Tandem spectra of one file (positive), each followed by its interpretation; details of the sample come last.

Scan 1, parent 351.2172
81.0700/0.435 [C6H9+]
93.0698/0.210 [C7H9+]
95.0854/0.304 [C7H11+]
105.0698/0.326 [C8H9+]
107.0855/0.270 [C8H11+]
109.1012/0.235 [C8H13+]
119.0856/0.244 [C9H11+]
121.1012/0.260 [C9H13+]
131.0857/0.228 [C10H11+]
133.1013/0.327 [C10H13+]
135.1169/0.256 [C10H15+]
145.1012/0.406 [C11H13+]
147.1169/0.429 [C11H15+]
157.1010/0.231 [C12H13+]
159.1167/1.000 [C12H15+]
161.1323/0.479 [C12H17+]
173.1325/0.365 [C13H17+]
185.1326/0.249 [C14H17+]
199.1483/0.315 [C15H19+]
213.1637/0.302 [C16H21+]
319.2417/0.200
337.2520/0.429
Call: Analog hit: 7-hydroxy-10-(hydroxymethyl)-4,8,11,15-tetramethylbicyclo[11.2.0]pentadeca-4,8,14-trien-6-one | CC1=CC(=O)C(O)C(C)=CC(CO)C(C)CC2C=C(C)C2CC1 | [M+H]+ | delta +31.9898 | +O2. Ion C20H31O5+, neutral C20H30O5. The formula is firmer than the structure. RT 253 s.

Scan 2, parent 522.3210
81.0700/0.747 [C6H9+]
86.0965/0.598 [C5H12N+]
95.0855/0.813 [C7H11+]
107.0856/0.596 [C8H11+]
109.1012/0.557 [C8H13+]
121.1013/0.728 [C9H13+]
126.0221/0.884
132.1021/0.588 [C6H14NO2+]
133.1012/0.455 [C10H13+]
135.1170/0.752 [C10H15+]
145.1013/0.474 [C11H13+]
147.1169/0.689 [C11H15+]
149.1325/0.454 [C11H17+]
159.1169/0.804 [C12H15+]
161.1324/0.877 [C12H17+]
173.1327/0.413 [C13H17+]
175.1482/0.599 [C13H19+]
197.0813/0.570 [C10H13O4+]
201.1641/0.907 [C15H21+]
379.2998/1.000 [C27H39O+]
504.3135/0.900 [C32H42NO4+ (H2O lost)]
505.3182/0.394
Call: Precursor ion composition C32H44NO5+; no structure assigned. RT 277 s.

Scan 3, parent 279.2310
57.0704/0.422 [C4H9+]
67.0546/0.656 [C5H7+]
69.0702/0.288 [C5H9+]
79.0552/0.198 [C6H7+]
81.0700/0.832 [C6H9+]
83.0857/0.302 [C6H11+]
85.1021/0.173 [C6H13+]
91.0552/0.182 [C7H7+]
93.0708/0.261 [C7H9+]
95.0855/1.000 [C7H11+]
105.0712/0.162
107.0856/0.312 [C8H11+]
109.1013/0.495 [C8H13+]
113.0975/0.167
121.1014/0.369 [C9H13+]
123.1169/0.257 [C9H15+]
133.1032/0.159
135.1172/0.339 [C10H15+]
147.1188/0.170
149.0238/0.301
149.0982/0.173
149.1343/0.196
Call: C18H32O3, seen as [M+H-H2O]+: FA 18:2;O. RT 278 s.

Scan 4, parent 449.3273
81.0700/0.481
93.0698/0.322
95.0855/0.751
105.0700/0.243 [C8H9+]
107.0856/0.346 [C8H11+]
109.1013/0.406 [C8H13+]
119.0858/0.279 [C9H11+]
121.1012/0.341 [C9H13+]
133.1014/0.284 [C10H13+]
135.1171/0.310 [C10H15+]
145.1013/0.276 [C11H13+]
147.1169/0.366 [C11H15+]
159.1167/0.376 [C12H15+]
161.1324/0.359 [C12H17+]
199.1483/0.252 [C15H19+]
213.1641/0.280 [C16H21+]
271.2047/0.297 [C19H27O+]
395.2948/0.598 [C27H39O2+ (3 H2O lost)]
397.3104/0.320
413.3047/1.000 [C27H41O3+ (2 H2O lost)]
414.3161/0.305
415.3210/0.335
Call: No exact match. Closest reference: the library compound, CC(CCC(=O)O)C1CCC2C3C(O)C(C)C4CC(O)CCC4(C)C3CC(O)C12C ([M+H-H2O]+ 405.2999), shifted by +44.0262 (+C2H4O). Ion formula C27H45O5+. The formula is firmer than the structure. RT 285 s.

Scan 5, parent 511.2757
81.0701/0.292 [C6H9+]
95.0855/0.300 [C7H11+]
97.0648/0.562 [C6H9O+]
97.1013/0.163 [C7H13+]
104.1070/0.163
107.0856/0.176 [C8H11+]
109.0650/0.139 [C7H9O+]
109.1013/0.313 [C8H13+]
121.1012/0.220 [C9H13+]
135.1172/0.206 [C10H15+]
145.1012/0.162 [C11H13+]
149.0963/0.174 [C10H13O+]
159.1169/0.139 [C12H15+]
184.0735/0.183 [C9H12O4+•]
269.1893/0.163 [C19H25O+]
277.2160/0.225 [C18H29O2+]
367.2992/0.156 [C26H39O+]
377.2844/0.173
395.2946/0.958
396.2979/0.326
413.3054/1.000 [C27H41O3+ (H2O4S lost)]
414.3096/0.313
Call: Ion C27H43O7S+, likely [M+H]+ of C27H42O7S; structure open. Likely class: Steroids and steroid derivatives. RT 293 s.

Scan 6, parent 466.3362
75.0265/1.000 [C3H7S+]
81.0700/0.111 [C6H9+]
86.0964/0.129 [C5H12N+]
92.0528/0.321 [C3H10NS+]
95.0854/0.089 [C7H11+]
104.1070/0.473 [C5H14NO+]
107.0855/0.101 [C8H11+]
121.1013/0.084 [C9H13+]
135.1170/0.108 [C10H15+]
147.1169/0.097 [C11H15+]
149.0962/0.087 [C10H13O+]
161.1324/0.108 [C12H17+]
174.0947/0.100 [C8H16NOS+]
184.0735/0.265
215.1792/0.135 [C16H23+]
321.2570/0.096 [C24H33+]
339.2682/0.147 [C24H35O+]
413.3053/0.096
415.3206/0.085 [C27H43O3+ (H5NS lost)]
430.3139/0.776 [C27H44NOS+ (2 H2O lost)]
431.3177/0.284
448.3235/0.140 [C27H46NO2S+ (H2O lost)]
Call: Best ion formula, uncertain: C27H48NO3S+. RT 306 s.
Structure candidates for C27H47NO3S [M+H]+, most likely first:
- 0.35 CSCCNC(=O)CCC(C)C1CCC2C3CCC4CC(O)CCC4(C)C3CC(O)C12C
- 0.11 CSCCNC(=O)CCC(C)C1CCC2C3C(O)CC4CC(O)CCC4(C)C3CCC12C
- 0.54 none of these

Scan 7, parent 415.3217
59.0496/0.256
81.0700/0.306 [C6H9+]
93.0699/0.133 [C7H9+]
95.0855/0.345 [C7H11+]
105.0700/0.164 [C8H9+]
107.0856/0.247 [C8H11+]
109.1013/0.276 [C8H13+]
119.0857/1.000 [C9H11+]
121.1013/0.196 [C9H13+]
133.1015/0.220 [C10H13+]
135.1171/0.187 [C10H15+]
145.1015/0.190 [C11H13+]
147.1170/0.226 [C11H15+]
149.1326/0.125 [C11H17+]
159.1169/0.240 [C12H15+]
161.1325/0.193 [C12H17+]
213.1642/0.134 [C16H21+]
379.2997/0.306 [C27H39O+ (2 H2O lost)]
397.3103/0.609 [C27H41O2+ (H2O lost)]
398.3151/0.208
399.3266/0.155
415.3232/0.317 [C27H43O3+ precursor]
Call: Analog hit: Asiatic Acid | CC1CCC2(C(=O)O)CCC3(C)C(=CCC4C5(C)CC(O)C(O)C(C)(CO)C5CCC43C)C2C1C | [M+H-H2O]+ | delta -56.0262 | -C3H4O. Ion formula C27H43O3+. Treat the relationship as a lead only. RT 313 s.

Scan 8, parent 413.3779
55.0546/0.021
57.0704/0.036
69.0702/0.128 [C5H9+]
81.0699/0.027
83.0856/0.068 [C6H11+]
95.0855/0.039
97.1011/0.037
109.1012/0.025
111.1170/0.020
119.0856/0.152 [C9H11+]
149.0962/1.000 [C10H13O+]
150.0995/0.119
Call: The ion is C29H49O+. RT 351 s.

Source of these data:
Organism: Mus musculus
Mass spectrometer: Q-Exactive
Preparation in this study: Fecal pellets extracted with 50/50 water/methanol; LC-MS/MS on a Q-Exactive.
Material: feces
Treatment: room air control
Medium: high-fat diet
Genotype: LDLR knockout
Setting: On counter
Time: collection 5
Cage: 11
Extract: 50/50 water/methanol
Dose: 4 weeks
Latitude and longitude as deposited: 32.84 N, 117.26 W
Project: Mouse Fecal Metabolites
